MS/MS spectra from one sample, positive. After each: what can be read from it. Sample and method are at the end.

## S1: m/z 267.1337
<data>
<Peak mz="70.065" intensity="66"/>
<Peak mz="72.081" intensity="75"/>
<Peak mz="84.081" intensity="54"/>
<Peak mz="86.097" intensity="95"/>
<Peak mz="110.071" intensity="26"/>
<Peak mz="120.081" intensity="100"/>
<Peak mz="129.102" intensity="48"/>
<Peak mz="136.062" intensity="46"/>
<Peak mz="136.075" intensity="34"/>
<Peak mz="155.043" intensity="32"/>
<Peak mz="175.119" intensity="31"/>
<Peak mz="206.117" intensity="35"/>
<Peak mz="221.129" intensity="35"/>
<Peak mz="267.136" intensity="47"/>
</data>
Tentative composition C13H19N2O4+. (p = 0.53). tR 0.7 min.
Peak formulas, by exact mass: m/z 70.065 C4H8N+ | m/z 72.081 C4H10N+ | m/z 84.081 C5H10N+ | m/z 86.097 C5H12N+ | m/z 129.102 C6H13N2O+ | m/z 136.075 C8H10NO+ | m/z 206.117 C12H16NO2+ (CH3NO2 lost) | m/z 221.129 C12H17N2O2+ (CH2O2 lost) | m/z 267.136 precursor

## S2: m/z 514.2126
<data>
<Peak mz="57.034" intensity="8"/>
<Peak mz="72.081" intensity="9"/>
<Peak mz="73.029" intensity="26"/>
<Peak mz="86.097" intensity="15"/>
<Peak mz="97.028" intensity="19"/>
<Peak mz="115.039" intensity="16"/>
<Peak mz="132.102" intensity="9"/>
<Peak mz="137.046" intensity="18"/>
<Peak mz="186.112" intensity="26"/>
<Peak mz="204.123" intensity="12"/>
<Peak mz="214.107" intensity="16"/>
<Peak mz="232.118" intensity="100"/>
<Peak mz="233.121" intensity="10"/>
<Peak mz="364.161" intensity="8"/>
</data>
Formula only (level 4): ion C20H36NO14+; adduct uncertain. tR 0.4 min.
Peak formulas, by exact mass: m/z 57.034 C3H5O+ | m/z 72.081 C4H10N+ | m/z 73.029 C3H5O2+ | m/z 86.097 C5H12N+ | m/z 97.028 C5H5O2+ | m/z 115.039 C5H7O3+ | m/z 132.102 C6H14NO2+ | m/z 186.112 C9H16NO3+ | m/z 204.123 C9H18NO4+ | m/z 214.107 C10H16NO4+ | m/z 232.118 C10H18NO5+ | m/z 364.161 C15H26NO9+

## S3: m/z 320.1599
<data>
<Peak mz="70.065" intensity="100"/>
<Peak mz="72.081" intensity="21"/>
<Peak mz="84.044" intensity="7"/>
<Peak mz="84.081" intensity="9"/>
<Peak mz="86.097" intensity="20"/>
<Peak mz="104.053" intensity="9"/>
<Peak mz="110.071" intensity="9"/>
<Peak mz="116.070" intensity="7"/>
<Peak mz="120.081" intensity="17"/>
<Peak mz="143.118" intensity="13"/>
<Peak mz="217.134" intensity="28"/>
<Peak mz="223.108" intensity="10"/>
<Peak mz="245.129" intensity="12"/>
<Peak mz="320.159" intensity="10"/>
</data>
Tentative composition C16H22N3O4+. This ion alone may not settle the call. (p = 0.82). tR 1.1 min.
Peak formulas, by exact mass: m/z 70.065 C4H8N+ | m/z 72.081 C4H10N+ | m/z 84.044 C4H6NO+ | m/z 84.081 C5H10N+ | m/z 86.097 C5H12N+ | m/z 110.071 C5H8N3+ | m/z 116.070 C5H10NO2+ | m/z 143.118 C7H15N2O+ | m/z 217.134 C13H17N2O+ | m/z 223.108 C11H15N2O3+ (C5H7NO lost) | m/z 245.129 C14H17N2O2+ (C2H5NO2 lost) | m/z 320.159 precursor

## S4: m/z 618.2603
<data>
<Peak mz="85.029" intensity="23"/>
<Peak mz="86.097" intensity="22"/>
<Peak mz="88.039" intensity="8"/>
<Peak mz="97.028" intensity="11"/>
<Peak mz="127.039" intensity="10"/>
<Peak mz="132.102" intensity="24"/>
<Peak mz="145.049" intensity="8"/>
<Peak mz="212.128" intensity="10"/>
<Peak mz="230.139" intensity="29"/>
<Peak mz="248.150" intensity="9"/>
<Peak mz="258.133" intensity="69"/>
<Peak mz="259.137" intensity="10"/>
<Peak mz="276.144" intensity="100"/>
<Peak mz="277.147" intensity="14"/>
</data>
C24H44NO17+; most likely C24H43NO17 as [M+H]+. No structure assigned. (p = 0.98). tR 0.4 min.
Peak formulas, by exact mass: m/z 85.029 C4H5O2+ | m/z 86.097 C5H12N+ | m/z 88.039 C3H6NO2+ | m/z 97.028 C5H5O2+ | m/z 127.039 C6H7O3+ | m/z 132.102 C6H14NO2+ | m/z 145.049 C6H9O4+ | m/z 212.128 C11H18NO3+ | m/z 230.139 C11H20NO4+ | m/z 248.150 C11H22NO5+ | m/z 258.133 C12H20NO5+ | m/z 276.144 C12H22NO6+

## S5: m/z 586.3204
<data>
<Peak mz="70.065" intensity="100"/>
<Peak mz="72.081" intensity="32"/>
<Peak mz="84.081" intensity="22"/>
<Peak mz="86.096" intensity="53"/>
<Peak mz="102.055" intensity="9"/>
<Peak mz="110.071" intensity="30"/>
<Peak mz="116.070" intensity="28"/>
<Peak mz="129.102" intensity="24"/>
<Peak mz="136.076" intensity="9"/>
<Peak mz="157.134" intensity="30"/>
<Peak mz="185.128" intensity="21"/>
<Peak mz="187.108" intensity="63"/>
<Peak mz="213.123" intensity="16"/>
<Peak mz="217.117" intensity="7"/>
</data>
C25H44N7O9+; most likely C25H43N7O9 as [M+H]+. No structure assigned. (p = 0.90). tR 1.7 min.
Peak formulas, by exact mass: m/z 70.065 C4H8N+ | m/z 72.081 C4H10N+ | m/z 84.081 C5H10N+ | m/z 86.096 C5H12N+ | m/z 102.055 C4H8NO2+ | m/z 110.071 C5H8N3+ | m/z 116.070 C5H10NO2+ | m/z 129.102 C6H13N2O+ | m/z 136.076 C8H10NO+ | m/z 157.134 C8H17N2O+ | m/z 185.128 C9H17N2O2+ | m/z 187.108 C8H15N2O3+ | m/z 213.123 C10H17N2O3+ | m/z 217.117 C9H17N2O4+

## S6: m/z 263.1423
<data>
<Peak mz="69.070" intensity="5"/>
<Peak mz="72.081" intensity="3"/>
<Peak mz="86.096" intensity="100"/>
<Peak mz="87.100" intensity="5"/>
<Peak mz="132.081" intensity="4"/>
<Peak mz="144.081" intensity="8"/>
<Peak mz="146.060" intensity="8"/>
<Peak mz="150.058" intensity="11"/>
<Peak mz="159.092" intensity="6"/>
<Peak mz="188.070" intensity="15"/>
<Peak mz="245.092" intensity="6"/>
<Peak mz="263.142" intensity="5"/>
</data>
[M+H]+ of C11H22N2O3S. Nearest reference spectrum H-Ile-Met-OH, C(CSC)C(NC(=O)C(N)C(C)CC)C(=O)O; the fit is partial, so an isomer is as likely. The isomer Leu-met (CSCCC(NC(=O)C(N)CC(C)C)C(=O)O) fits about as well. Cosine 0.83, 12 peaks. tR 1.0 min.
Peak formulas, by exact mass: m/z 69.070 C5H9+ | m/z 72.081 C4H10N+ | m/z 86.096 C5H12N+ | m/z 132.081 C9H10N+ | m/z 144.081 C10H10N+ | m/z 150.058 C5H12NO2S+ | m/z 159.092 C10H11N2+ | m/z 263.142 precursor

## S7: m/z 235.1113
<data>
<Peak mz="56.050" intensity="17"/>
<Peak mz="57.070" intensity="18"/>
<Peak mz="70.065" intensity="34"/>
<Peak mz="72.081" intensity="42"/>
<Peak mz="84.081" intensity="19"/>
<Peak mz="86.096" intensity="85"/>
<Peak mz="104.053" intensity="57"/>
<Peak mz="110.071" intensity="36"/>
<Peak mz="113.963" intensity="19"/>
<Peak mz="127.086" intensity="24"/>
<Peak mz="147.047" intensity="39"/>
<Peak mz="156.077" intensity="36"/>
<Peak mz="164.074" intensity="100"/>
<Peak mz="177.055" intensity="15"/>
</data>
C9H19N2O3S+; most likely C9H18N2O3S as [M+H]+. No structure assigned. Likely class: Carboxylic acids and derivatives. (p = 0.97). tR 0.9 min.
Peak formulas, by exact mass: m/z 56.050 C3H6N+ | m/z 57.070 C4H9+ | m/z 70.065 C4H8N+ | m/z 72.081 C4H10N+ | m/z 84.081 C5H10N+ | m/z 86.096 C5H12N+ | m/z 104.053 C4H10NS+ | m/z 113.963 C3NO2S+ | m/z 127.086 C6H11N2O+ | m/z 147.047 C6H11O2S+ (C3H8N2O lost) | m/z 164.074 C6H14NO2S+ (C3H5NO lost)

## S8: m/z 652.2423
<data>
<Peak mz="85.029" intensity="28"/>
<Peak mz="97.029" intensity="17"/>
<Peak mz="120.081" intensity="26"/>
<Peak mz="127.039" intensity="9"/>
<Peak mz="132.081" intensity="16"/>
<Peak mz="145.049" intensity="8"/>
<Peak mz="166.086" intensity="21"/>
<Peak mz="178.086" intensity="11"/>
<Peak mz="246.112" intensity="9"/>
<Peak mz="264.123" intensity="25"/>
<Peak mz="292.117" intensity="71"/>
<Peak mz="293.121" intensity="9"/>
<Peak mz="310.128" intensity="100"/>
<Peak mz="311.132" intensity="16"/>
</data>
C27H42NO17+; most likely C27H41NO17 as [M+H]+. No structure assigned. (p = 0.97). tR 0.6 min.
Peak formulas, by exact mass: m/z 85.029 C4H5O2+ | m/z 97.029 C5H5O2+ | m/z 127.039 C6H7O3+ | m/z 132.081 C9H10N+ | m/z 145.049 C6H9O4+ | m/z 166.086 C9H12NO2+ | m/z 178.086 C10H12NO2+ | m/z 246.112 C14H16NO3+ | m/z 264.123 C14H18NO4+ | m/z 292.117 C15H18NO5+ | m/z 310.128 C15H20NO6+

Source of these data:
Organism or sample type: Mus musculus
MS platform: Q Exactive
Method: C18 UHPLC, Q Exactive, positive mode
Strain: C57BL/6N
Material: feces
Project: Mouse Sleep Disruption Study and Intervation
Tags: Sleep Disruption
